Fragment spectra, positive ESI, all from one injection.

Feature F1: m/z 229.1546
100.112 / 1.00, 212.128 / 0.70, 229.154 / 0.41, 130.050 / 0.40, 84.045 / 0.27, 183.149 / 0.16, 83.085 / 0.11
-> Ion C11H21N2O3+, likely [M+H]+ of C11H20N2O3; structure open. Likely class: Carboxylic acids and derivatives. Estimated probability 0.99. Eluted at 1.5 min.
Structure candidates for C11H20N2O3 [M+H]+, most likely first: 2-amino-5-(cyclohexylamino)-5-oxopentanoic acid, NC(CCC(=O)NC1CCCCC1)C(=O)O, p=0.49 | something else, p=0.51
Peak assignments: m/z 229.154 C11H21N2O3+ (precursor) | m/z 212.128 C11H18NO3+ loss of NH3 | m/z 183.149 C10H19N2O+ loss of CH2O2 | m/z 130.050 C5H8NO3+ loss of C6H13N | m/z 100.112 C6H14N+ loss of C5H7NO3 | m/z 84.045 C4H6NO+ loss of C7H15NO2 | m/z 83.085 C6H11+ loss of C5H10N2O3

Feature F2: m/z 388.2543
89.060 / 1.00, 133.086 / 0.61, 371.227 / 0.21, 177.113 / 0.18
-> Octaethylene glycol, OCCOCCOCCOCCOCCOCCOCCOCCO; C16H34O9, [M+NH4]+. No standard was run. Estimated probability 0.91. Eluted at 1.9 min.
Structure candidates for C16H34O9 [M+NH4]+, most likely first: Octaethylene glycol, OCCOCCOCCOCCOCCOCCOCCOCCO, p=0.91 | something else, p=0.09
Peak assignments: m/z 371.227 C16H35O9+ loss of NH3 | m/z 177.113 C8H17O4+ from *CCOCCOCCOCCO | m/z 133.086 C6H13O3+ from *CCOCCOCCO | m/z 89.060 C4H9O2+ from *CCOCCO

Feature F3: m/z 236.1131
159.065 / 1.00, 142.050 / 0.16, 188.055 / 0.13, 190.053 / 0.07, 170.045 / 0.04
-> triacetin, CC(=O)OCC(COC(C)=O)OC(C)=O; C9H14O6, [M+NH4]+. No standard was run. Estimated probability 0.96. Eluted at 0.9 min.
Structure candidates for C9H14O6 [M+NH4]+, most likely first: triacetin, CC(=O)OCC(COC(C)=O)OC(C)=O, p=0.96 | something else, p=0.04
Peak assignments: m/z 188.055 C7H10NO5+ loss of C2H8O | m/z 170.045 C7H8NO4+ loss of C2H10O2 | m/z 159.065 C7H11O4+ loss of C2H7NO2

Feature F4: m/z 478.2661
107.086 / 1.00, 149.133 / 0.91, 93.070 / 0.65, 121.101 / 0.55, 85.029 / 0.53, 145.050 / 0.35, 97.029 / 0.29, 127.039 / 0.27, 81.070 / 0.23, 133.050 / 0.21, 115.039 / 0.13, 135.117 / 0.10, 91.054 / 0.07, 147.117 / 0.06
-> Ion C22H40NO10+, likely [M+NH4]+ of C22H36O10; structure open. Estimated probability 0.98. Eluted at 3.3 min.
Peak assignments: m/z 149.133 C11H17+ | m/z 147.117 C11H15+ | m/z 145.050 C6H9O4+ | m/z 135.117 C10H15+ | m/z 133.050 C5H9O4+ | m/z 127.039 C6H7O3+ | m/z 121.101 C9H13+ | m/z 115.039 C5H7O3+ | m/z 107.086 C8H11+ | m/z 97.029 C5H5O2+ | m/z 93.070 C7H9+ | m/z 91.054 C7H7+ | m/z 85.029 C4H5O2+ | m/z 81.070 C6H9+

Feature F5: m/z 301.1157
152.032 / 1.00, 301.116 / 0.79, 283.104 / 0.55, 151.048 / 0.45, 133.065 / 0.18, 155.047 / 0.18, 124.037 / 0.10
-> Ion C14H18N2NaO4+, likely [M+Na]+ of C14H18N2O4; structure open. Estimated probability 0.95. Eluted at 1.4 min.
Structure candidates for C14H18N2O4 [M+Na]+, most likely first: NC(=O)CCC(NCC=Cc1ccc(O)cc1)C(=O)O (in silico), p=0.09 | NC(CCC(=O)NC1c2ccccc2CC1O)C(=O)O (in silico), p=0.04 | something else, p=0.87
Peak assignments: m/z 301.116 C14H18N2NaO4+ (precursor) | m/z 283.104 C14H16N2NaO3+ loss of H2O | m/z 155.047 C9H8NaO+ loss of C5H10N2O3 | m/z 152.032 C5H7NNaO3+ loss of C9H11NO | m/z 151.048 C5H8N2NaO2+ loss of C9H10O2 | m/z 133.065 C9H9O+ loss of C5H9N2NaO3 | m/z 124.037 C4H7NNaO2+ loss of C10H11NO2

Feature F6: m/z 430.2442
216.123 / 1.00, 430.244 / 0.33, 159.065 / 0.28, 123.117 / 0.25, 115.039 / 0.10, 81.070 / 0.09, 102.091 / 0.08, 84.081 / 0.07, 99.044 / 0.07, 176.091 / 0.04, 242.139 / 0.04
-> Ion formula C21H36NO8+; adduct and structure open. Likely class: Carboxylic acids and derivatives. Estimated probability 0.99. Eluted at 2.6 min.
Peak assignments: m/z 430.244 C21H36NO8+ (precursor) | m/z 216.123 C10H18NO4+ | m/z 176.091 C7H14NO4+ | m/z 159.065 C7H11O4+ | m/z 123.117 C9H15+ | m/z 115.039 C5H7O3+ | m/z 102.091 C5H12NO+ | m/z 99.044 C5H7O2+ | m/z 84.081 C5H10N+ | m/z 81.070 C6H9+

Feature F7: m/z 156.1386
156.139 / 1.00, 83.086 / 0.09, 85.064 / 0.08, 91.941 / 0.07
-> Ion formula C9H18NO+; adduct and structure open. Estimated probability 0.98. Eluted at 2.8 min.
Peak assignments: m/z 156.139 C9H18NO+ (precursor) | m/z 85.064 C5H9O+ loss of C4H9N | m/z 83.086 C6H11+ loss of C3H7NO

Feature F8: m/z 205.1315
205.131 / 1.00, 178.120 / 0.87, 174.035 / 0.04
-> Ion C10H18N2NaO+, likely [M+Na]+ of C10H18N2O; structure open. Another ion of the same compound would help confirm this. Estimated probability 0.93. Eluted at 2.9 min.
Peak assignments: m/z 205.131 C10H18N2NaO+ (precursor) | m/z 178.120 C9H17NNaO+ loss of HCN

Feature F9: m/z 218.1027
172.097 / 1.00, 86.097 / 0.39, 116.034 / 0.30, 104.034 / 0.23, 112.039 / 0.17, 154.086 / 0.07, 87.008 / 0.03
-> Ion C9H16NO5+, likely [M+H]+ of C9H15NO5; structure open. Estimated probability 1.00. Eluted at 1.9 min.
Structure candidates for C9H15NO5 [M+H]+, most likely first: 2-[(2-carboxyacetyl)amino]-4-methylpentanoic acid, CC(C)CC(NC(=O)CC(=O)O)C(=O)O (in silico), p=0.20 | something else, p=0.80
Peak assignments: m/z 172.097 C8H14NO3+ loss of CH2O2 | m/z 154.086 C8H12NO2+ loss of CH2O2 + H2O | m/z 116.034 C4H6NO3+ loss of C5H10O2 | m/z 112.039 C5H6NO2+ loss of C4H10O3 | m/z 104.034 C3H6NO3+ loss of C6H10O2 | m/z 86.097 C5H12N+ loss of C4H4O5

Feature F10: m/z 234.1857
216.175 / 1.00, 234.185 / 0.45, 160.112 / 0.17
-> Ion C15H24NO+, likely [M+H]+ of C15H23NO; structure open. Estimated probability 0.99. Eluted at 2.4 min.
Structure candidates for C15H23NO [M+H]+, most likely first: Cananodine, Cc1ccc2c(n1)CC(C(C)(C)O)CCC2C, p=0.10 | something else, p=0.90
Peak assignments: m/z 234.185 C15H24NO+ (precursor) | m/z 216.175 C15H22N+ loss of H2O | m/z 160.112 C11H14N+ loss of C4H10O

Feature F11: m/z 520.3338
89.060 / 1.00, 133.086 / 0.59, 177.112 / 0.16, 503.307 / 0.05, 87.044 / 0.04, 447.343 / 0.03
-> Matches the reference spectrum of undecaethylene glycol. Formula C22H46O12, ion [M+NH4]+, structure OCCOCCOCCOCCOCCOCCOCCOCCOCCOCCOCCO. Eluted at 2.3 min.
Peak assignments: m/z 503.307 C22H47O12+ loss of NH3 | m/z 177.112 C8H17O4+ from *CCOCCOCCOCCO | m/z 133.086 C6H13O3+ from *CCOCCOCCO | m/z 89.060 C4H9O2+ from *CCOCCO | m/z 87.044 C4H7O2+

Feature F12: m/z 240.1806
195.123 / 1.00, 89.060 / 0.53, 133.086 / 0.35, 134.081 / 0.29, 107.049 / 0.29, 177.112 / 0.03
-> Ion C10H26NO5+, likely [M+NH4]+ of C10H22O5; structure open. Likely class: Organooxygen compounds. Estimated probability 0.94. Eluted at 0.5 min.
Structure candidates for C10H22O5 [M+NH4]+, most likely first: 3,6,9,12-Tetraoxatetradecan-1-ol, CCOCCOCCOCCOCCO, p=0.51 | something else, p=0.49
Peak assignments: m/z 195.123 C8H19O5+ loss of C2H7N | m/z 107.049 C7H7O+ loss of C3H19NO4 | m/z 89.060 C4H9O2+ loss of C6H17NO3

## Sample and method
Organism or sample type: Cucumis melo
Acquired on: q-exactive
Study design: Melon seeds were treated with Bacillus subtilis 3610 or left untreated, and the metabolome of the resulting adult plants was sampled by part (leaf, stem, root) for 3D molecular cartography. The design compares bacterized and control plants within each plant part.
Time: 45 days plant
Material: root
Treatment: untreated seeds (control)
Data set: Bacterized plants 2 - control and 3610
Keywords: Bacillus, melon
Repository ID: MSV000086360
